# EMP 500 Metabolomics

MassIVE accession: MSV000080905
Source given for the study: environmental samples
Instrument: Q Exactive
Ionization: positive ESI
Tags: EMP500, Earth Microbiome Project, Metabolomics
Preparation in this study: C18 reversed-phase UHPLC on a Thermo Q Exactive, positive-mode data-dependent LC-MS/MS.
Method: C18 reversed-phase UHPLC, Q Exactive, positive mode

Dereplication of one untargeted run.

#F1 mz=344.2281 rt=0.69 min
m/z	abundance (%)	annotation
86.0967	4.50
87.0442	7.00	C4H7O2+
89.0597	100.00	C4H9O2+ (piece *CCOCCO)
105.0336	4.86	C7H5O+
133.0860	65.92	C6H13O3+ (piece *CCOCCOCCO)
163.0756	6.34	C10H11O2+
177.1127	15.48	C8H17O4+ (piece *CCOCCOCCOCCO)
181.0497	4.80
327.2009	29.17	C14H31O8+ (NH3 lost)
ID: Best structure, with high confidence: heptaethylene glycol, OCCOCCOCCOCCOCCOCCOCCO (C14H30O8, [M+NH4]+). Class: Organooxygen compounds. (p = 0.95).
Chance of each structure for C14H30O8 [M+NH4]+: heptaethylene glycol, OCCOCCOCCOCCOCCOCCOCCO: 95%; none of these: 5%

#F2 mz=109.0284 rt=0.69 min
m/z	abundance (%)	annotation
53.0391	16.09	C4H5+ (C2O2 lost)
77.9990	3.35
81.0337	100.00	C5H5O+ (CO lost)
86.0065	5.10
87.0041	45.75
96.0093	4.81
109.0285	33.57	precursor
ID: The ion is C6H5O2+. (p = 1.00).
Chance of each structure: 1,4-benzoquinone, O=C1C=CC(=O)C=C1 as [M+H]+: 27%; 5-Hydroxymethyl-2-furancarboxaldehyde, O=Cc1ccc(CO)o1 as [M+H-H2O]+: 10%; 1,2-Benzoquinone, O=C1C=CC=CC1=O as [M+H]+: 6%; none of these: 57%

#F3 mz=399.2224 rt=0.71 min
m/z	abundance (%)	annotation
73.0287	100.00	C3H5O2+
87.0441	3.46
89.0598	90.92	C4H9O2+
111.0441	3.04
129.0546	3.02
133.0860	46.00	C6H13O3+
177.1123	11.05	C8H17O4+
ID: Likely formula C17H34O10 ([M+H]+, ion C17H35O10+). (p = 0.93).
Chance of each structure for C17H34O10 [M+H]+: O=COCCOCCOCCOCCOCCOCCOCCOCCO (in silico): 17%; O=C(O)CCOCCOCCOCCOCCOCCOCCOCCO: 15%; none of these: 68%

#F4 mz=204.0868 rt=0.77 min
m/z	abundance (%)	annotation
60.0448	100.00	C2H6NO+
68.0497	4.28	C4H6N+
81.0700	4.47	C6H9+
84.0445	8.17	C4H6NO+
85.0285	9.08	C4H5O2+
96.0444	17.35	C5H6NO+
97.0284	14.18	C5H5O2+
99.0441	5.11	C5H7O2+
109.0647	4.79	C7H9O+ (CH5NO4 lost)
110.0601	5.20	C6H8NO+ (C2H6O4 lost)
114.0550	23.95	C5H8NO2+ (C3H6O3 lost)
126.0550	13.12	C6H8NO2+ (C2H6O3 lost)
138.0551	5.57	C7H8NO2+ (CH6O3 lost)
141.0909	10.88
145.0496	4.14	C6H9O4+ (C2H5NO lost)
146.0602	8.98
168.0654	7.08	C8H10NO3+ (2 H2O lost)
169.0860	8.06
186.0760	4.19	C8H12NO4+ (H2O lost)
187.0963	4.00
188.0706	13.94
204.0867	32.93	precursor
ID: The ion is C8H14NO5+. (p = 1.00)

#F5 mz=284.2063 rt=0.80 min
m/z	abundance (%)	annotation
73.0287	18.27	C3H5O2+
87.0440	3.03
89.0598	100.00	C4H9O2+
90.0632	3.80
133.0860	59.23	C6H13O3+
151.0965	3.60
177.1122	9.95
195.1227	4.21	C8H19O5+ (C4H11NO lost)
239.1490	55.13	C10H23O6+ (C2H7N lost)
240.1525	3.46
ID: Likely formula C12H26O6 ([M+NH4]+, ion C12H30NO6+). Class: Organooxygen compounds. (p = 0.92).
Chance of each structure for C12H26O6 [M+NH4]+: 3,6,9,12,15-Pentaoxaheptadecan-1-ol, CCOCCOCCOCCOCCOCCO: 54%; none of these: 46%

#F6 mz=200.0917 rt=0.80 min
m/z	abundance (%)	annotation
55.9349	16.27
74.0967	28.10
93.0698	17.96	C7H9+
95.0492	22.90	C6H7O+
123.0441	17.41	C7H7O2+ (C2H7NO2 lost)
126.0915	26.34	C7H12NO+ (C2H2O3 lost)
128.9508	78.91
135.9454	24.22
136.0755	24.10	C8H10NO+ (CH2O2 + H2O lost)
137.0596	27.47	C8H9O2+ (CH5NO2 lost)
139.0755	21.24	C8H11O2+ (CH3NO2 lost)
146.9615	54.79
153.9561	18.13
154.0862	100.00	C8H12NO2+ (CH2O2 lost)
155.9751	15.33
158.9615	23.95
164.0705	35.94	C9H10NO2+ (2 H2O lost)
165.0548	17.81	C9H9O3+ (H2O + NH3 lost)
176.9829	22.49
182.0810	32.37	C9H12NO3+ (H2O lost)
183.0655	25.85	C9H11O4+ (NH3 lost)
200.0906	25.93	precursor
ID: The ion is C9H14NO4+. (p = 1.00).
Chance of each structure for C9H13NO4 [M+H]+: Anticapsin, NC(CC1CCC(=O)C2OC12)C(=O)O: 9%; NC1(C(=O)O)C(O)CC2CC(=O)CC21: 6%; 2-amino-6-methylbicyclo[3.1.0]hexane-2,6-dicarboxylic acid, CC1(C(=O)O)C2CCC(N)(C(=O)O)C21: 3%; none of these: 82%

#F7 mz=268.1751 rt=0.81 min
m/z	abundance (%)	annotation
73.0287	100.00	C3H5O2+
87.0439	3.44
89.0598	77.73	C4H9O2+
90.0632	6.28
133.0860	32.06	C6H13O3+
134.0891	3.52
195.1225	13.37	C8H19O5+ (C3H7NO lost)
203.0225	7.75
239.1484	7.59	C10H23O6+ (CH3N lost)
ID: Likely formula C11H22O6 ([M+NH4]+, ion C11H26NO6+). (p = 0.98).
Chance of each structure for C11H22O6 [M+NH4]+: CCOCCOCCOCCOCCOC=O (in silico): 10%; 3-[2-[2-[2-(2-hydroxyethoxy)ethoxy]ethoxy]ethoxy]propanal, O=CCCOCCOCCOCCOCCO: 9%; 2-[2-[2-[2-(oxiran-2-ylmethoxy)ethoxy]ethoxy]ethoxy]ethanol, OCCOCCOCCOCCOCC1CO1: 4%; none of these: 77%

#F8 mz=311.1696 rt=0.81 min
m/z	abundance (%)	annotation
70.0655	3.50
73.0287	80.18	C3H5O2+
87.0441	3.57
89.0598	100.00	C4H9O2+
133.0859	45.46	C6H13O3+
177.1123	8.43	C8H17O4+
203.0226	3.53
239.1492	11.74	C10H23O6+ (C3H4O2 lost)
283.1751	6.88	C12H27O7+ (CO lost)
ID: Likely formula C13H26O8 ([M+H]+, ion C13H27O8+). (p = 0.98).
Chance of each structure for C13H26O8 [M+H]+: O=COCCOCCOCCOCCOCCOCCO: 58%; O=C(O)CCOCCOCCOCCOCCOCCO: 3%; none of these: 39%

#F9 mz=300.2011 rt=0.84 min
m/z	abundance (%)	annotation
70.0655	5.10
87.0442	17.40	C4H7O2+
89.0598	100.00	C4H9O2+ (piece *CCOCCO)
133.0860	55.32	C6H13O3+ (piece *CCOCCOCCO)
177.1120	16.87
219.1244	3.27
239.1505	3.86
283.1746	34.62	C12H27O7+ (NH3 lost)
ID: Best structure, with high confidence: Hexaethylene glycol, OCCOCCOCCOCCOCCOCCO (C12H26O7, [M+NH4]+). Class: Organooxygen compounds. (p = 0.93).
Chance of each structure for C12H26O7 [M+NH4]+: Hexaethylene glycol, OCCOCCOCCOCCOCCOCCO: 93%; none of these: 7%

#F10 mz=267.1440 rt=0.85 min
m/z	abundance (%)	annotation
73.0287	95.17	C3H5O2+
74.0603	5.07
89.0597	100.00	C4H9O2+
99.0441	4.22	C5H7O2+
133.0858	41.67	C6H13O3+
151.0967	4.79	C6H15O4+
177.1124	5.19	C8H17O4+ (C3H6O3 lost)
195.1227	5.04	C8H19O5+ (C3H4O2 lost)
203.0219	8.11
239.1483	12.85	C10H23O6+ (CO lost)
ID: Likely formula C11H22O7 ([M+H]+, ion C11H23O7+). Class: Carboxylic acids and derivatives. (p = 0.98).
Chance of each structure for C11H22O7 [M+H]+: O=COCCOCCOCCOCCOCCO (in silico): 22%; none of these: 78%

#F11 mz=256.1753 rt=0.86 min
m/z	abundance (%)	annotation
84.9599	4.03
87.0440	4.90	C4H7O2+
89.0598	100.00	C4H9O2+
133.0859	63.43	C6H13O3+
151.0965	4.19
177.1120	6.47	C8H17O4+ (C2H9NO2 lost)
232.9284	4.92
239.1491	55.27
250.9385	4.79
ID: Level 3: C10H22O6 | [M+NH4]+ | pentaethylene glycol or isomer | OCCOCCOCCOCCOCCO

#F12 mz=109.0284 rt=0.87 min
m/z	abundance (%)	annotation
53.0391	15.62	C4H5+ (C2O2 lost)
77.9989	3.59
81.0337	100.00	C5H5O+ (CO lost)
86.0065	4.81
87.0041	39.92
96.0093	3.66
109.0285	31.91	precursor
ID: The ion is C6H5O2+. (p = 1.00).
Chance of each structure: 1,4-benzoquinone, O=C1C=CC(=O)C=C1 as [M+H]+: 27%; 5-Hydroxymethyl-2-furancarboxaldehyde, O=Cc1ccc(CO)o1 as [M+H-H2O]+: 10%; 1,2-Benzoquinone, O=C1C=CC=CC1=O as [M+H]+: 6%; none of these: 57%

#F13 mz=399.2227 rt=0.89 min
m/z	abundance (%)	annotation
73.0287	100.00	C3H5O2+
87.0441	3.70
89.0597	93.26	C4H9O2+
129.0548	6.60	C6H9O3+
133.0860	46.24	C6H13O3+
177.1125	6.56	C8H17O4+
ID: Likely formula C17H34O10 ([M+H]+, ion C17H35O10+). (p = 0.93).
Chance of each structure for C17H34O10 [M+H]+: O=COCCOCCOCCOCCOCCOCCOCCOCCO (in silico): 17%; O=C(O)CCOCCOCCOCCOCCOCCOCCOCCO: 15%; none of these: 68%

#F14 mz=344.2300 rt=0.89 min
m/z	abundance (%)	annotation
87.0442	7.28	C4H7O2+
89.0597	100.00	C4H9O2+ (piece *CCOCCO)
133.0860	56.64	C6H13O3+ (piece *CCOCCOCCO)
163.0757	6.75	C10H11O2+
177.1124	14.05	C8H17O4+ (piece *CCOCCOCCOCCO)
183.0989	12.45
280.0679	6.01
327.2007	29.27	C14H31O8+ (NH3 lost)
ID: Best structure, with high confidence: heptaethylene glycol, OCCOCCOCCOCCOCCOCCOCCO (C14H30O8, [M+NH4]+). Class: Organooxygen compounds. (p = 0.94).
Chance of each structure for C14H30O8 [M+NH4]+: heptaethylene glycol, OCCOCCOCCOCCOCCOCCOCCO: 94%; none of these: 6%

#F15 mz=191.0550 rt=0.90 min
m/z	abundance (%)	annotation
55.0185	5.58	C3H3O+
56.9655	3.39
57.0342	6.23	C3H5O+
69.0338	15.03	C4H5O+
71.0498	6.87	C4H7O+
73.0289	9.47	C3H5O2+
81.0338	15.77	C5H5O+
85.0284	11.98	C4H5O2+
87.0442	5.30	C4H7O2+
97.0284	100.00	C5H5O2+ (C2H6O4 lost)
99.0441	23.90	C5H7O2+ (C2H4O4 lost)
109.0286	14.81	C6H5O2+ (CH6O4 lost)
116.9661	11.77
125.0235	15.56	C6H5O3+ (CH6O3 lost)
127.0389	29.42	C6H7O3+ (CH2O2 + H2O lost)
133.1012	5.17
137.0603	5.97
139.9821	22.03
149.9410	7.65
163.0284	3.34
167.9769	32.42
191.0543	3.51	precursor
ID: The ion is C7H11O6+. (p = 0.99)

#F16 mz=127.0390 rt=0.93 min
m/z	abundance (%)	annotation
69.0338	3.96
81.0337	36.18	C5H5O+ (CH2O2 lost)
84.9598	5.22
109.0285	100.00	C6H5O2+ (H2O lost)
110.0317	3.95
127.0390	12.27	precursor
ID: The ion is C6H7O3+. (p = 1.00)

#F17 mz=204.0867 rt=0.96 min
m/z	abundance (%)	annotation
60.0448	100.00	C2H6NO+
68.0499	4.91	C4H6N+
73.0287	3.86
84.0446	8.89	C4H6NO+
85.0286	7.71	C4H5O2+
96.0444	18.87	C5H6NO+
97.0285	15.01	C5H5O2+
99.0440	3.86
110.0601	3.80
114.0550	22.57	C5H8NO2+ (C3H6O3 lost)
125.0963	3.01
126.0550	13.51	C6H8NO2+ (C2H6O3 lost)
127.0391	3.33
138.0550	6.40	C7H8NO2+ (CH6O3 lost)
144.0809	3.97
145.0501	3.34
146.0602	22.01
168.0654	7.24	C8H10NO3+ (2 H2O lost)
186.0758	3.21
188.0707	29.25
204.0867	32.23	precursor
ID: The ion is C8H14NO5+. (p = 1.00)

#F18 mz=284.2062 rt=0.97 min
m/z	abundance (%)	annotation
73.0287	13.27	C3H5O2+
89.0598	100.00	C4H9O2+
90.0631	4.20
107.0703	3.29
133.0860	61.82	C6H13O3+
151.0965	4.59	C6H15O4+
177.1122	9.66
195.1236	3.74
239.1490	71.78	C10H23O6+ (C2H7N lost)
240.1523	3.27
ID: Likely formula C12H26O6 ([M+NH4]+, ion C12H30NO6+). (p = 0.92).
Chance of each structure for C12H26O6 [M+NH4]+: 3,6,9,12,15-Pentaoxaheptadecan-1-ol, CCOCCOCCOCCOCCOCCO: 54%; none of these: 46%

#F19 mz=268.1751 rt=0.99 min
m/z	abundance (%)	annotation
73.0287	100.00	C3H5O2+
74.0607	9.14
89.0598	73.63	C4H9O2+
90.0631	6.04
109.0652	3.69
120.0811	3.08
133.0859	32.71	C6H13O3+
195.1229	14.87	C8H19O5+ (C3H7NO lost)
239.1503	7.51
ID: Likely formula C11H22O6 ([M+NH4]+, ion C11H26NO6+). (p = 0.97).
Chance of each structure for C11H22O6 [M+NH4]+: CCOCCOCCOCCOCCOC=O (in silico): 10%; 3-[2-[2-[2-(2-hydroxyethoxy)ethoxy]ethoxy]ethoxy]propanal, O=CCCOCCOCCOCCOCCO: 9%; 2-[2-[2-[2-(oxiran-2-ylmethoxy)ethoxy]ethoxy]ethoxy]ethanol, OCCOCCOCCOCCOCC1CO1: 4%; none of these: 77%

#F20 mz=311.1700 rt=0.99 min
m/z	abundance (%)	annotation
70.0657	4.46
73.0287	78.17	C3H5O2+
87.0444	4.12	C4H7O2+
89.0598	100.00	C4H9O2+
107.0705	3.22
133.0860	47.97	C6H13O3+
177.1127	9.03	C8H17O4+
239.1492	7.97	C10H23O6+ (C3H4O2 lost)
283.1750	8.32	C12H27O7+ (CO lost)
ID: Likely formula C13H26O8 ([M+H]+, ion C13H27O8+). (p = 0.98).
Chance of each structure for C13H26O8 [M+H]+: O=COCCOCCOCCOCCOCCOCCO: 58%; O=C(O)CCOCCOCCOCCOCCOCCO: 3%; none of these: 39%
